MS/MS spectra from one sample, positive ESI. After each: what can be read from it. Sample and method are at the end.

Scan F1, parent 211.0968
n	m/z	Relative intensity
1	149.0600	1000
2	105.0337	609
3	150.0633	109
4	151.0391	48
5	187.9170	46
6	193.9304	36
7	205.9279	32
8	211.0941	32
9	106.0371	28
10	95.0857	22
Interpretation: Likely formula C11H14O4 ([M+H]+, ion C11H15O4+). (p = 0.99). RT = 64 s.
Ranked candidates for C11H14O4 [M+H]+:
2-(2-Hydroxyethoxy)ethyl benzoate, O=C(OCCOCCO)c1ccccc1 (0.57)
something else (0.43)

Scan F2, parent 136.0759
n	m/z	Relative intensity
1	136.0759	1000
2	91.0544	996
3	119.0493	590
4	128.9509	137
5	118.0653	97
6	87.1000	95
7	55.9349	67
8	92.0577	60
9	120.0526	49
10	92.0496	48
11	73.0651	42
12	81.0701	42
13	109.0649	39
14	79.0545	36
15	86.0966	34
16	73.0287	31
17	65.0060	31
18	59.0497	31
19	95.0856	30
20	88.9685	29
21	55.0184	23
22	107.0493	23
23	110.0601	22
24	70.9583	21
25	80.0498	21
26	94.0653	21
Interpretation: Fragments: 119.0493 C8H7O+, 118.0653 C8H8N+, 91.0544 C7H7+. The ion is C8H10NO+. May be an in-source fragment. (p = 1.00). RT = 21 s

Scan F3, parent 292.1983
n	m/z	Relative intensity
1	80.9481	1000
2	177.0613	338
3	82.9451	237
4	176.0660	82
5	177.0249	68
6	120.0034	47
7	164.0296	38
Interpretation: No annotation. RT = 16 s

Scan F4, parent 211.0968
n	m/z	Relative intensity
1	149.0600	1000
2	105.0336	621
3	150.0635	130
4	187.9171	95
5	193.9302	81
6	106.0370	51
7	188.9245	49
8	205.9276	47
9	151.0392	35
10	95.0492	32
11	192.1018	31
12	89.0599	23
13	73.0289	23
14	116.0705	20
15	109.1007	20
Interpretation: Assigned ions: 149.0600 C9H9O2+, 105.0336 C7H5O+. Likely formula C11H14O4 ([M+H]+, ion C11H15O4+). (p = 0.98). RT = 43 s.
Ranked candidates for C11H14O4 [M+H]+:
2-(2-Hydroxyethoxy)ethyl benzoate, O=C(OCCOCCO)c1ccccc1 (0.56)
something else (0.44)

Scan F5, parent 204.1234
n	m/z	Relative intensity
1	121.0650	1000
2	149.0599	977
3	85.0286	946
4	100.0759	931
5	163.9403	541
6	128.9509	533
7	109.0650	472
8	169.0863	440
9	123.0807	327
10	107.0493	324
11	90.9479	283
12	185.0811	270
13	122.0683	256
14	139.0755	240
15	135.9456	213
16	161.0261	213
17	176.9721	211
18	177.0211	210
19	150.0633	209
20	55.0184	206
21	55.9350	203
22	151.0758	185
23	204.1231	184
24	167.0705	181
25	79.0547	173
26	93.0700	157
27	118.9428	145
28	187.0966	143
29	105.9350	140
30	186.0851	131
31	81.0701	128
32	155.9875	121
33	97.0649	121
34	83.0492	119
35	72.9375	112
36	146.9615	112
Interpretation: Fragments: 169.0863 C9H13O3+, 123.0807 C8H11O+, 121.0650 C8H9O+, 109.0650 C7H9O+, 107.0493 C7H7O+, 85.0286 C4H5O2+. The ion is C9H18NO4+. (p = 0.97). RT = 33 s

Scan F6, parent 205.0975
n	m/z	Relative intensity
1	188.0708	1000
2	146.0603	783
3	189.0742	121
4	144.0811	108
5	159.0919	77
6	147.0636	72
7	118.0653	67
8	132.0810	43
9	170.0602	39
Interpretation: The precursor loses H3N (ammonia) to 188.0708, CH2O2 (formic acid (or H2O + CO)) to 159.0919. Characteristic ions: 159.0919 tryptophan immonium. Level 2: Tryptophan | C11H12N2O2 | [M+H]+ | NC(Cc1c[nH]c2ccccc12)C(=O)O Ambiguous: O=C(O)CNCc1c[nH]c2ccccc12 fits too. RT = 62 s

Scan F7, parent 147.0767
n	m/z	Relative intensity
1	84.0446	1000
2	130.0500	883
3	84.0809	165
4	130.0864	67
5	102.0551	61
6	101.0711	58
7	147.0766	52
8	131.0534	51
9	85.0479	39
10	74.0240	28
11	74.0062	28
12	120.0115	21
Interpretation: Neutral losses: H3N (ammonia) to 130.0500. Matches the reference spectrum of Glutamine. Formula C5H10N2O3, ion [M+H]+, structure C(N)(CCC(=N)O)C(=O)O. RT = 17 s

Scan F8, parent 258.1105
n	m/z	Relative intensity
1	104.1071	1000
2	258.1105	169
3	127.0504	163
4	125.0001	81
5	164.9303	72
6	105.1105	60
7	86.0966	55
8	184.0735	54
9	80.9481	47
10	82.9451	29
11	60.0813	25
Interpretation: The precursor loses C3H6O2 (methyl acetate or propionic acid) to 184.0735. Diagnostic: 184.0735 phosphocholine head group, 104.1071 choline. Putatively Glycero-3-phosphocholine (C8H20NO6P, [M+H]+): C[N+](C)(C)CCOP(=O)([O-])OCC(O)CO. RT = 18 s

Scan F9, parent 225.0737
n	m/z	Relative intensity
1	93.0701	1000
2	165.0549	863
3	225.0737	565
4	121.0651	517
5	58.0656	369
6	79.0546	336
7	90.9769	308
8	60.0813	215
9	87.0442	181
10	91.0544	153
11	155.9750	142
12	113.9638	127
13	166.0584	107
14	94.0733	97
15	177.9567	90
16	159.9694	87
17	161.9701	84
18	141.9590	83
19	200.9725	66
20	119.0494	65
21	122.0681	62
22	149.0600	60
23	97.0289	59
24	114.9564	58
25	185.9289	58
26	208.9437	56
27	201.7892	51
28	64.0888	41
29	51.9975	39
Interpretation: Likely formula C9H14O5 ([M+Na]+, ion C9H14NaO5+). Another ion of the same compound would help confirm this. (p = 0.92). RT = 40 s

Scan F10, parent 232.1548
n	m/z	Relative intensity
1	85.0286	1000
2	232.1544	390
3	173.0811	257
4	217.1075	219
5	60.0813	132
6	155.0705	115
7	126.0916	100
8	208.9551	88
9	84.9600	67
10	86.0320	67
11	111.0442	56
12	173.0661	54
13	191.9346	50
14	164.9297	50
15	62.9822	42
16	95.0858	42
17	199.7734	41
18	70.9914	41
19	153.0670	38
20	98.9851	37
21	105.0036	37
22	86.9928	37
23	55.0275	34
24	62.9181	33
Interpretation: Assigned ions: 173.0811 C8H13O4+, 155.0705 C8H11O3+, 126.0916 C7H12NO+, 111.0442 C6H7O2+, 85.0286 C4H5O2+, 60.0813 C3H10N+. Fragments are those of a acylcarnitine. Mass fits CAR 4:0, C11H21NO4, as [M+H]+. RT = 28 s

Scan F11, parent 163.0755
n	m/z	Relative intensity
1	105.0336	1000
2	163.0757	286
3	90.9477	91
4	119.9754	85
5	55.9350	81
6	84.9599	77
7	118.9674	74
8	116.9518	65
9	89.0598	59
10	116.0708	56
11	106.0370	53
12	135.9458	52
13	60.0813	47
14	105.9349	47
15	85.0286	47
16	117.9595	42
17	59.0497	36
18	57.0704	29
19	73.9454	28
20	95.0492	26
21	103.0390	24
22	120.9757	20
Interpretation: Assigned ions: 105.0336 C7H5O+, 85.0286 C4H5O2+. The ion is C10H11O2+. (p = 0.99). RT = 35 s.
Ranked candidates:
CC(C)C(=O)c1ccc(O)c(O)c1 as [M+H-H2O]+ (0.30)
Allyl benzoate, C=CCOC(=O)c1ccccc1 as [M+H]+ (0.11)
Benzoylacetone, CC(=O)CC(=O)c1ccccc1 as [M+H]+ (0.09)
something else (0.50)

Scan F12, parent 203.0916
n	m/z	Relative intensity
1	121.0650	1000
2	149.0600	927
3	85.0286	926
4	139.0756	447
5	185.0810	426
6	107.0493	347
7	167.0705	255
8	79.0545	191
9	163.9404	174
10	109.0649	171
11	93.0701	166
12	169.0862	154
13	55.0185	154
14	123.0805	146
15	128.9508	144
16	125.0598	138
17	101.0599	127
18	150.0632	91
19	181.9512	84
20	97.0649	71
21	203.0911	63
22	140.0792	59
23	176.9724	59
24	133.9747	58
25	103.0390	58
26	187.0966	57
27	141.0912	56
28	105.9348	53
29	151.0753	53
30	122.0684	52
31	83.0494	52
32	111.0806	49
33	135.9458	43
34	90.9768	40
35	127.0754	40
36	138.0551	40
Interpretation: Fragment formulas: 149.0600 C9H9O2+, 121.0650 C8H9O+. The ion is C9H15O5+. (p = 0.98). RT = 36 s

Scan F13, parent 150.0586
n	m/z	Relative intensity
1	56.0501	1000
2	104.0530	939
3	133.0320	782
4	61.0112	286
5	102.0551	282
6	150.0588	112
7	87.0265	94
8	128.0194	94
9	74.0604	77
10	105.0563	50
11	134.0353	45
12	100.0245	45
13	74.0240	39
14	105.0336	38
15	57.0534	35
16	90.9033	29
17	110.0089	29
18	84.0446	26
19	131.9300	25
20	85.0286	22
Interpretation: Neutral losses: H3N (ammonia) to 133.0320, CH2O2 (formic acid (or H2O + CO)) to 104.0530. Neutral formula C5H11NO2S ([M+H]+); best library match Methionine, SMILES CSCCC(N)C(=O)O. RT = 19 s

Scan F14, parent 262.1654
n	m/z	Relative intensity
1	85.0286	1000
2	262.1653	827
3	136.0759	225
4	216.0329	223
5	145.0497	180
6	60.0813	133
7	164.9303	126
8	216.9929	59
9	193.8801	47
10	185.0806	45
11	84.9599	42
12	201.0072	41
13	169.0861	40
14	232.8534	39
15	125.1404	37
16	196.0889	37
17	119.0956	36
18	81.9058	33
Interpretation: Main product ions: 136.0759 C8H10NO+, 85.0286 C4H5O2+. [M+H]+ of CAR 5:0;O, C12H23NO5 (rule-based lipid annotation). RT = 25 s

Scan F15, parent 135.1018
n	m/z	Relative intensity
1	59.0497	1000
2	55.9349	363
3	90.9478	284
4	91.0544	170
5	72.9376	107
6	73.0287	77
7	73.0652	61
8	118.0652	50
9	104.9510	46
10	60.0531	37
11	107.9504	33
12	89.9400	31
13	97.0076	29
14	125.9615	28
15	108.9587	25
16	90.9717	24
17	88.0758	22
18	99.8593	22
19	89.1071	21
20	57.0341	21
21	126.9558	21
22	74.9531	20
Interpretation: Fragments: 73.0652 C4H9O+, 73.0287 C3H5O2+, 59.0497 C3H7O+. Likely formula C6H14O3 ([M+H]+, ion C6H15O3+). (p = 0.95). RT = 39 s.
Ranked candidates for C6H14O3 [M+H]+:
Diglyme, COCCOCCOC (0.44)
poly(propylene glycol) macromolecule, CC(O)COC(C)CO (0.04)
something else (0.52)

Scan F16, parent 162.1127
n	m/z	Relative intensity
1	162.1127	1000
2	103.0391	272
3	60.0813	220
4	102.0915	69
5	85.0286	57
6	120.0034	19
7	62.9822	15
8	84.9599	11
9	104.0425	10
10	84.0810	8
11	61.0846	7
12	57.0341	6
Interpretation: Main product ions: 103.0391 C4H7O3+, 60.0813 C3H10N+. The ion is C7H16NO3+. (p = 1.00). RT = 14 s

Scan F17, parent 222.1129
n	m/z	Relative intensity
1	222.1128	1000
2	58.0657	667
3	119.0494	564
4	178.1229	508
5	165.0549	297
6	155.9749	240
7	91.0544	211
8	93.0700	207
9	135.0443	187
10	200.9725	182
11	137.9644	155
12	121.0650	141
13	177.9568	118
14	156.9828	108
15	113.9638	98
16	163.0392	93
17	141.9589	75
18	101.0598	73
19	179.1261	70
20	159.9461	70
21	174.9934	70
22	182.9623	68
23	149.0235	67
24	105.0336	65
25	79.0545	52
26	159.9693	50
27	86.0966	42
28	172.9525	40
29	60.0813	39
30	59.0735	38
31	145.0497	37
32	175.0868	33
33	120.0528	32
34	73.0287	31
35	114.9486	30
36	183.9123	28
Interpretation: Peaks explained: 178.1229 C11H16NO+, 119.0494 C8H7O+, 58.0657 C3H8N+. The ion is C12H16NO3+. (p = 1.00). RT = 24 s

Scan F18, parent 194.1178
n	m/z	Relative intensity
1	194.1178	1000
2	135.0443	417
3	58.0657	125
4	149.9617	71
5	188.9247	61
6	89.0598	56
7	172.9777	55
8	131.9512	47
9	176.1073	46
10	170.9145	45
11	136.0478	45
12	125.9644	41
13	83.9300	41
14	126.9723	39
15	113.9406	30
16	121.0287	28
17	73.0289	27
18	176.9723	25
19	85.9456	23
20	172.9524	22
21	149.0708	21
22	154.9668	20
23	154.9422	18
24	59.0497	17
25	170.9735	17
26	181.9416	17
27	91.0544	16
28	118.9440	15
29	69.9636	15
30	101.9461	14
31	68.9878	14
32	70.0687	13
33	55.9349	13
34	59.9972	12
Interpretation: Assigned ions: 176.1073 C11H14NO+, 135.0443 C8H7O2+, 58.0657 C3H8N+. Likely formula C11H15NO2 ([M+H]+, ion C11H16NO2+). (p = 0.92). RT = 50 s

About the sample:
Source: Mus musculus
MS platform: Q Exactive
Preparation in this study: Feces extracted with cold 50% methanol (10 uL per mg), bead homogenized. UHPLC Kinetex C18, water/acetonitrile with 0.1% formic acid, 10 min gradient, Q Exactive, positive ESI, DDA.
Method: C18 positive mode DDA Q Exactive
Material: serum
Title: Maternal Infant Mouse Antibiotics
